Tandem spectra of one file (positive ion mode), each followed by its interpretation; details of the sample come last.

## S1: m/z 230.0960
over 20% at m/z 230.096 [C9H16N3O2S+ precursor] / 186.106 [C8H16N3S+ (CO2 lost)] / 127.033 [C5H7N2S+ (C4H9NO2 lost)].
up to 5% at m/z 100.022 [C4H6NS+ (C5H10N2O2 lost)].
-> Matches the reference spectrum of Ergothioneine. Formula C9H15N3O2S, ion [M+H]+, structure C[N+](C)(C)C(Cc1c[nH]c(=S)[nH]1)C(=O)[O-]. Elutes at 0.4 min.

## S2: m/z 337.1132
over 20% at m/z 175.060 [C7H11O5+ (C6H10O5 lost)] / 139.039 [C7H7O3+ (C6H14O7 lost)] / 111.044 [C6H7O2+] / 97.028 [C5H5O2+].
5 to 20% at m/z 157.050 [C7H9O4+ (C6H12O6 lost)] / 127.039 [C6H7O3+] / 85.029 [C4H5O2+].
up to 5% at m/z 149.019 / 145.050.
-> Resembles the [M+H]+ spectrum of 4-hydroxy-5-[[(2R,3R,4S,5S,6R)-3,4,5-trihydroxy-6-(hydroxymethyl)oxan-2-yl]oxymethyl]oxolan-2-one (O=C1CC(O)C(COC2OC(CO)C(O)C(O)C2O)O1, m/z 295.1024); the precursor differs by +C2H2O. That gives C13H20O10 ([M+H]+). Treat the relationship as a lead only. Elutes at 0.5 min.

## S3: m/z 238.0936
over 20% at m/z 238.093 [C9H12N5O3+ precursor] / 220.083 [C9H10N5O2+ (H2O lost)] / 194.067 [C7H8N5O2+ (C2H4O lost)] / 192.088 [C8H10N5O+ (CH2O2 lost)] / 178.073 [C7H8N5O+ (C2H4O2 lost)] / 87.044.
5 to 20% at m/z 202.073 [C9H8N5O+ (2 H2O lost)] / 185.045 / 177.064 [C7H7N5O+•] / 171.065 / 125.023 / 115.039 / 111.044 / 97.028 / 81.034.
up to 5% at m/z 203.055 / 141.055 / 99.044.
-> Formula C9H11N5O3, ion [M+H]+. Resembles Biopterin (CC(O)C(O)c1cnc2[nH]c(N)nc(=O)c2n1) but not peak for peak; possibly an isomer. Elutes at 0.6 min.

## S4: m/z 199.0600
over 20% at m/z 167.034 [C8H7O4+ (CH4O lost)] / 139.039 [C7H7O3+ (C2H4O2 lost)] / 95.049 [C6H7O+ (C3H4O4 lost)].
5 to 20% at m/z 199.060 [C9H11O5+ precursor] / 157.050 [C7H9O4+ (C2H2O lost)] / 125.003 / 109.028 [C6H5O2+ (C3H6O3 lost)].
up to 5% at m/z 158.003 / 111.044 / 106.992.
-> C9H11O5+; most likely C9H10O5 as [M+H]+. No structure assigned. (p = 0.87). Elutes at 0.6 min.

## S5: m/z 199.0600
over 20% at m/z 167.034 [C8H7O4+ (CH4O lost)] / 139.039 [C7H7O3+ (C2H4O2 lost)] / 95.049 [C6H7O+ (C3H4O4 lost)].
5 to 20% at m/z 199.059 [C9H11O5+ precursor] / 157.049 [C7H9O4+ (C2H2O lost)] / 125.003 / 111.044 [C6H7O2+ (C3H4O3 lost)] / 109.028 [C6H5O2+ (C3H6O3 lost)].
-> C9H11O5+; most likely C9H10O5 as [M+H]+. No structure assigned. (p = 0.87). Elutes at 0.7 min.

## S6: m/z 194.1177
over 20% at m/z 194.118 [C11H16NO2+ precursor] / 135.044 [C8H7O2+ (C3H9N lost)].
up to 5% at m/z 170.973 / 142.978 / 141.970 / 130.017 / 107.049 [C7H7O+ (C4H9NO lost)] / 103.039 / 87.044 [C4H7O2+ (C7H9N lost)] / 85.028 [C4H5O2+ (C7H11N lost)].
-> Ion formula C11H16NO2+; adduct and structure open. (p = 0.99). Elutes at 0.8 min.

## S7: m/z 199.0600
over 20% at m/z 167.034 [C8H7O4+ (CH4O lost)] / 139.039 [C7H7O3+ (C2H4O2 lost)] / 95.049 [C6H7O+ (C3H4O4 lost)].
5 to 20% at m/z 199.059 [C9H11O5+ precursor] / 157.050 [C7H9O4+ (C2H2O lost)] / 156.998 / 116.966 / 111.044 [C6H7O2+ (C3H4O3 lost)] / 109.029 [C6H5O2+ (C3H6O3 lost)].
up to 5% at m/z 158.977.
-> C9H11O5+; most likely C9H10O5 as [M+H]+. No structure assigned. (p = 0.86). Elutes at 0.8 min.

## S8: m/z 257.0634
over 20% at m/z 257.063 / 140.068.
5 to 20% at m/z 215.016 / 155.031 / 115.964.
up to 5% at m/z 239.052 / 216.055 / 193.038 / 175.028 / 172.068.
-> Not annotated. Elutes at 0.8 min.

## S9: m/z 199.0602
over 20% at m/z 167.034 [C8H7O4+ (CH4O lost)] / 139.039 [C7H7O3+ (C2H4O2 lost)] / 95.049 [C6H7O+ (C3H4O4 lost)].
5 to 20% at m/z 157.050 [C7H9O4+ (C2H2O lost)] / 156.998 / 116.966 / 111.044 [C6H7O2+ (C3H4O3 lost)] / 109.028 [C6H5O2+ (C3H6O3 lost)].
up to 5% at m/z 199.059 [C9H11O5+ precursor] / 158.977.
-> C9H11O5+; most likely C9H10O5 as [M+H]+. No structure assigned. (p = 0.87). Elutes at 0.9 min.

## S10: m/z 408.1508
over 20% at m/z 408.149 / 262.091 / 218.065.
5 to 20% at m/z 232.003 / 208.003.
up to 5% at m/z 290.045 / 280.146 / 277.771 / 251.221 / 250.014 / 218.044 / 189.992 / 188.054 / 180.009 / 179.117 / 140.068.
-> Unknown. Elutes at 0.9 min.

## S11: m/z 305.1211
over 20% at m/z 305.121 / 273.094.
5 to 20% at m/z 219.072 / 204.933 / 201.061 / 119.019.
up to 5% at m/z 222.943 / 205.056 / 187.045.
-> Unknown. Elutes at 1.1 min.

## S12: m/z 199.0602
over 20% at m/z 167.034 [C8H7O4+ (CH4O lost)] / 139.039 [C7H7O3+ (C2H4O2 lost)] / 95.049 [C6H7O+ (C3H4O4 lost)].
5 to 20% at m/z 157.050 [C7H9O4+ (C2H2O lost)] / 116.966 / 111.044 [C6H7O2+ (C3H4O3 lost)] / 109.029 [C6H5O2+ (C3H6O3 lost)].
up to 5% at m/z 199.060 [C9H11O5+ precursor] / 156.998 / 125.003.
-> C9H11O5+; most likely C9H10O5 as [M+H]+. No structure assigned. (p = 0.87). Elutes at 1.1 min.

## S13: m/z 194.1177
over 20% at m/z 194.118 [C11H16NO2+ precursor] / 135.044 [C8H7O2+ (C3H9N lost)].
up to 5% at m/z 167.056 / 166.072 / 107.049 [C7H7O+ (C4H9NO lost)].
-> Ion formula C11H16NO2+; adduct and structure open. (p = 0.99). Elutes at 1.1 min.

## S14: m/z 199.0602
over 20% at m/z 167.034 [C8H7O4+ (CH4O lost)] / 139.039 [C7H7O3+ (C2H4O2 lost)] / 95.049 [C6H7O+ (C3H4O4 lost)].
5 to 20% at m/z 199.060 [C9H11O5+ precursor] / 157.050 [C7H9O4+ (C2H2O lost)] / 125.003 / 109.029 [C6H5O2+ (C3H6O3 lost)].
up to 5% at m/z 111.044 [C6H7O2+ (C3H4O3 lost)] / 106.992.
-> C9H11O5+; most likely C9H10O5 as [M+H]+. No structure assigned. (p = 0.87). Elutes at 1.2 min.

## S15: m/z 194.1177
over 20% at m/z 194.118 [C11H16NO2+ precursor] / 135.044 [C8H7O2+ (C3H9N lost)].
up to 5% at m/z 167.057 / 107.049 [C7H7O+ (C4H9NO lost)].
-> Ion formula C11H16NO2+; adduct and structure open. (p = 0.99). Elutes at 1.2 min.

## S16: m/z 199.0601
over 20% at m/z 167.034 [C8H7O4+ (CH4O lost)] / 139.039 [C7H7O3+ (C2H4O2 lost)] / 95.049 [C6H7O+ (C3H4O4 lost)].
5 to 20% at m/z 157.050 [C7H9O4+ (C2H2O lost)] / 125.003 / 111.044 [C6H7O2+ (C3H4O3 lost)] / 109.029 [C6H5O2+ (C3H6O3 lost)].
up to 5% at m/z 199.061 [C9H11O5+ precursor].
-> C9H11O5+; most likely C9H10O5 as [M+H]+. No structure assigned. (p = 0.87). Elutes at 1.2 min.

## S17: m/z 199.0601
over 20% at m/z 167.034 [C8H7O4+ (CH4O lost)] / 139.039 [C7H7O3+ (C2H4O2 lost)] / 95.049 [C6H7O+ (C3H4O4 lost)].
5 to 20% at m/z 157.050 [C7H9O4+ (C2H2O lost)] / 125.003 / 109.028 [C6H5O2+ (C3H6O3 lost)].
up to 5% at m/z 199.060 [C9H11O5+ precursor] / 111.044 [C6H7O2+ (C3H4O3 lost)].
-> C9H11O5+; most likely C9H10O5 as [M+H]+. No structure assigned. (p = 0.88). Elutes at 1.3 min.

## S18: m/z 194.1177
over 20% at m/z 194.118 [C11H16NO2+ precursor] / 135.044 [C8H7O2+ (C3H9N lost)].
5 to 20% at m/z 167.056.
up to 5% at m/z 166.073 / 141.971 / 122.035 / 107.049 [C7H7O+ (C4H9NO lost)].
-> Ion formula C11H16NO2+; adduct and structure open. (p = 0.99). Elutes at 1.4 min.

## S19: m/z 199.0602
over 20% at m/z 167.034 [C8H7O4+ (CH4O lost)] / 139.039 [C7H7O3+ (C2H4O2 lost)] / 95.049 [C6H7O+ (C3H4O4 lost)].
5 to 20% at m/z 157.049 [C7H9O4+ (C2H2O lost)] / 125.003 / 109.029 [C6H5O2+ (C3H6O3 lost)].
up to 5% at m/z 199.060 [C9H11O5+ precursor] / 158.003 / 111.044 [C6H7O2+ (C3H4O3 lost)].
-> C9H11O5+; most likely C9H10O5 as [M+H]+. No structure assigned. (p = 0.87). Elutes at 1.4 min.

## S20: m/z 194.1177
over 20% at m/z 194.118 [C11H16NO2+ precursor] / 135.044 [C8H7O2+ (C3H9N lost)].
up to 5% at m/z 167.056 / 107.049 [C7H7O+ (C4H9NO lost)].
-> Ion formula C11H16NO2+; adduct and structure open. (p = 0.99). Elutes at 1.5 min.

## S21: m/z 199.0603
over 20% at m/z 167.034 [C8H7O4+ (CH4O lost)] / 139.039 [C7H7O3+ (C2H4O2 lost)] / 95.049 [C6H7O+ (C3H4O4 lost)].
5 to 20% at m/z 157.050 [C7H9O4+ (C2H2O lost)] / 125.003 / 111.044 [C6H7O2+ (C3H4O3 lost)] / 109.028 [C6H5O2+ (C3H6O3 lost)].
up to 5% at m/z 199.060 [C9H11O5+ precursor] / 158.003.
-> C9H11O5+; most likely C9H10O5 as [M+H]+. No structure assigned. (p = 0.87). Elutes at 1.5 min.

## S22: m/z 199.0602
over 20% at m/z 167.034 [C8H7O4+ (CH4O lost)] / 139.039 [C7H7O3+ (C2H4O2 lost)] / 95.049 [C6H7O+ (C3H4O4 lost)].
5 to 20% at m/z 199.061 [C9H11O5+ precursor] / 157.050 [C7H9O4+ (C2H2O lost)] / 125.002 / 109.029 [C6H5O2+ (C3H6O3 lost)].
up to 5% at m/z 158.003 / 111.044 [C6H7O2+ (C3H4O3 lost)].
-> C9H11O5+; most likely C9H10O5 as [M+H]+. No structure assigned. (p = 0.87). Elutes at 1.7 min.

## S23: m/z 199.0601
over 20% at m/z 167.034 [C8H7O4+ (CH4O lost)] / 139.039 [C7H7O3+ (C2H4O2 lost)] / 95.049 [C6H7O+ (C3H4O4 lost)].
5 to 20% at m/z 199.060 [C9H11O5+ precursor] / 125.003 / 111.044 [C6H7O2+ (C3H4O3 lost)] / 109.028 [C6H5O2+ (C3H6O3 lost)].
up to 5% at m/z 158.003 / 157.050 [C7H9O4+ (C2H2O lost)].
-> C9H11O5+; most likely C9H10O5 as [M+H]+. No structure assigned. (p = 0.87). Elutes at 1.8 min.

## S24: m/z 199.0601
over 20% at m/z 167.034 [C8H7O4+ (CH4O lost)] / 139.039 [C7H7O3+ (C2H4O2 lost)] / 95.049 [C6H7O+ (C3H4O4 lost)].
5 to 20% at m/z 157.050 [C7H9O4+ (C2H2O lost)] / 125.003 / 111.044 [C6H7O2+ (C3H4O3 lost)] / 109.029 [C6H5O2+ (C3H6O3 lost)].
up to 5% at m/z 199.059 [C9H11O5+ precursor] / 176.014 / 158.003.
-> C9H11O5+; most likely C9H10O5 as [M+H]+. No structure assigned. (p = 0.87). Elutes at 1.8 min.

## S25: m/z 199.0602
over 20% at m/z 167.034 [C8H7O4+ (CH4O lost)] / 139.039 [C7H7O3+ (C2H4O2 lost)] / 95.049 [C6H7O+ (C3H4O4 lost)].
5 to 20% at m/z 199.060 [C9H11O5+ precursor] / 157.050 [C7H9O4+ (C2H2O lost)] / 125.003 / 109.029 [C6H5O2+ (C3H6O3 lost)].
up to 5% at m/z 111.044 [C6H7O2+ (C3H4O3 lost)].
-> C9H11O5+; most likely C9H10O5 as [M+H]+. No structure assigned. (p = 0.87). Elutes at 1.9 min.

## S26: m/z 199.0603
over 20% at m/z 167.034 [C8H7O4+ (CH4O lost)] / 139.039 [C7H7O3+ (C2H4O2 lost)] / 95.049 [C6H7O+ (C3H4O4 lost)].
5 to 20% at m/z 199.061 [C9H11O5+ precursor] / 158.003 / 157.050 [C7H9O4+ (C2H2O lost)] / 125.003 / 109.028 [C6H5O2+ (C3H6O3 lost)].
up to 5% at m/z 111.044 [C6H7O2+ (C3H4O3 lost)] / 106.992.
-> C9H11O5+; most likely C9H10O5 as [M+H]+. No structure assigned. (p = 0.87). Elutes at 2.0 min.

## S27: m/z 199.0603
over 20% at m/z 167.034 [C8H7O4+ (CH4O lost)] / 139.039 [C7H7O3+ (C2H4O2 lost)] / 95.049 [C6H7O+ (C3H4O4 lost)].
5 to 20% at m/z 176.013 / 158.003 / 157.050 [C7H9O4+ (C2H2O lost)] / 125.003 / 111.044 [C6H7O2+ (C3H4O3 lost)] / 109.029 [C6H5O2+ (C3H6O3 lost)] / 106.992.
up to 5% at m/z 199.060 [C9H11O5+ precursor].
-> C9H11O5+; most likely C9H10O5 as [M+H]+. No structure assigned. (p = 0.86). Elutes at 2.1 min.

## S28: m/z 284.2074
over 20% at m/z 239.149 [C10H23O6+ (C2H7N lost)] / 133.086 [C6H13O3+ (C6H17NO3 lost)] / 89.060 [C4H9O2+ (C8H21NO4 lost)].
5 to 20% at m/z 177.113 / 152.056 [C4H10NO5+ (C8H20O lost)] / 151.097 [C6H15O4+ (C6H15NO2 lost)].
-> C12H30NO6+; most likely C12H26O6 as [M+NH4]+. No structure assigned. (p = 0.92). Elutes at 2.1 min.
Possible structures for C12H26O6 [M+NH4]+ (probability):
  3,6,9,12,15-Pentaoxaheptadecan-1-ol, CCOCCOCCOCCOCCOCCO 33%
  other 67%

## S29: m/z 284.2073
over 20% at m/z 239.150 [C10H23O6+ (C2H7N lost)] / 133.086 [C6H13O3+ (C6H17NO3 lost)] / 89.060 [C4H9O2+ (C8H21NO4 lost)].
5 to 20% at m/z 177.112.
up to 5% at m/z 274.861 / 195.122 [C8H19O5+ (C4H11NO lost)] / 155.036.
-> C12H30NO6+; most likely C12H26O6 as [M+NH4]+. No structure assigned. (p = 0.92). Elutes at 2.2 min.
Possible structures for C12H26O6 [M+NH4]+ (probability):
  3,6,9,12,15-Pentaoxaheptadecan-1-ol, CCOCCOCCOCCOCCOCCO 33%
  other 67%

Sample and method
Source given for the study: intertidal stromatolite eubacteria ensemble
MS platform: Q Exactive
Preparation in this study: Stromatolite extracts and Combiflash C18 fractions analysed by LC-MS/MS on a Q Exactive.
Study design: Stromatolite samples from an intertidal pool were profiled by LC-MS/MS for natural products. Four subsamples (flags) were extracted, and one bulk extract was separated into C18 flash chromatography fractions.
Material: stromatolite
Flag: 7
Setting: intertidal pool
Dataset: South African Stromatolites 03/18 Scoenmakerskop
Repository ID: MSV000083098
